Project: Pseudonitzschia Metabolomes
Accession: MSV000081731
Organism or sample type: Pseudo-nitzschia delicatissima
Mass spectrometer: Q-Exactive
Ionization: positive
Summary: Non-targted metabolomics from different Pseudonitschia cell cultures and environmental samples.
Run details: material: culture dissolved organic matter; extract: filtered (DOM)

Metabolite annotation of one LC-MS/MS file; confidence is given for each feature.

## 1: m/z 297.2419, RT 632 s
strong (>30%): 95.086 [C7H11+] 279.233 [C18H31O2+ (loss of H2O)] 109.101 [C8H13+] 159.081 81.070 [C6H9+] 133.101 [C10H13+] 107.086 [C8H11+] 121.101 [C9H13+] 279.175 123.117 [C9H15+] 171.117 215.143 197.133 183.117 119.086 [C9H11+] 237.164 105.070 [C8H9+] 93.070 [C7H9+]
ID: Ion formula C18H33O3+; adduct and structure open.

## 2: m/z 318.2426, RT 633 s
strong (>30%): 318.243 [C20H32NO2+ precursor] 152.107 [C9H14NO+]
medium (5-30%): 234.185 [C15H24NO+ (loss of C5H8O)] 164.143 [C11H18N+] 216.175 [C15H22N+] 218.191 [C15H24N+] 300.232 [C20H30NO+ (loss of H2O)] 81.070 [C6H9+] 140.107 [C8H14NO+] 206.190 [C14H24N+] 192.175 [C13H22N+] 236.165 [C14H22NO2+ (loss of C6H10)] 107.086 [C8H11+] 119.086 [C9H11+]
weak (<5%): 159.117 [C12H15+] 178.160 [C12H20N+] 147.117 [C11H15+] 166.123 [C10H16NO+]
ID: Ion formula C20H32NO2+; adduct and structure open.

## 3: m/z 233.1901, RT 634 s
strong (>30%): 233.190 [C16H25O+ precursor]
medium (5-30%): 217.159 [C15H21O+ (loss of CH4)]
weak (<5%): 133.101 [C10H13+] 173.133 [C13H17+ (loss of C3H8O)] 159.117 [C12H15+ (loss of C4H10O)] 215.144 105.070 [C8H9+] 173.097 145.102 [C11H13+ (loss of C5H12O)] 215.180 [C16H23+ (loss of H2O)] 191.144 [C13H19O+ (loss of C3H6)] 161.097 [C11H13O+ (loss of C5H12)] 131.086 [C10H11+] 93.070 [C7H9+] 159.081
ID: Ion formula C16H25O+; adduct and structure open.

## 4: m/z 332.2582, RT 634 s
strong (>30%): 300.232 [C20H30NO+ (loss of CH4O)] 91.054 [C7H7+] 159.117 [C12H15+] 240.269 218.154 [C14H20NO+]
medium (5-30%): 258.185 [C17H24NO+ (loss of C4H10O)] 204.139 [C13H18NO+] 192.138 [C12H18NO+] 186.128 [C13H16N+] 81.070 [C6H9+] 176.107 [C11H14NO+] 332.259 [C21H34NO2+ precursor] 119.086 [C9H11+] 282.221 [C20H28N+ (loss of CH6O2)] 145.101 [C11H13+] 244.170 [C16H22NO+ (loss of C5H12O)] 219.162 [C14H21NO+•] 190.123 [C12H16NO+]
ID: Ion C21H34NO2+, likely [M+H]+ of C21H33NO2; structure open.

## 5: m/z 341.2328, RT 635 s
strong (>30%): 281.211 [C17H29O3+ (loss of C2H4O2)] 193.123 [C12H17O2+] 253.143 [C14H21O4+ (loss of C5H12O)] 309.206 [C18H29O4+ (loss of CH4O)] 115.039 [C5H7O3+] 221.118 137.060 [C8H9O2+] 165.055 [C9H9O3+]
medium (5-30%): 239.128 [C13H19O4+] 179.107 [C11H15O2+] 249.186 [C16H25O2+ (loss of C3H8O3)] 197.081 [C10H13O4+] 183.066 [C9H11O4+] 225.149 [C13H21O3+] 133.101 [C10H13+] 277.180 [C17H25O3+ (loss of C2H8O2)] 123.044 [C7H7O2+] 175.112 [C12H15O+]
ID: Ion C19H33O5+, likely [M+H]+ of C19H32O5; structure open.
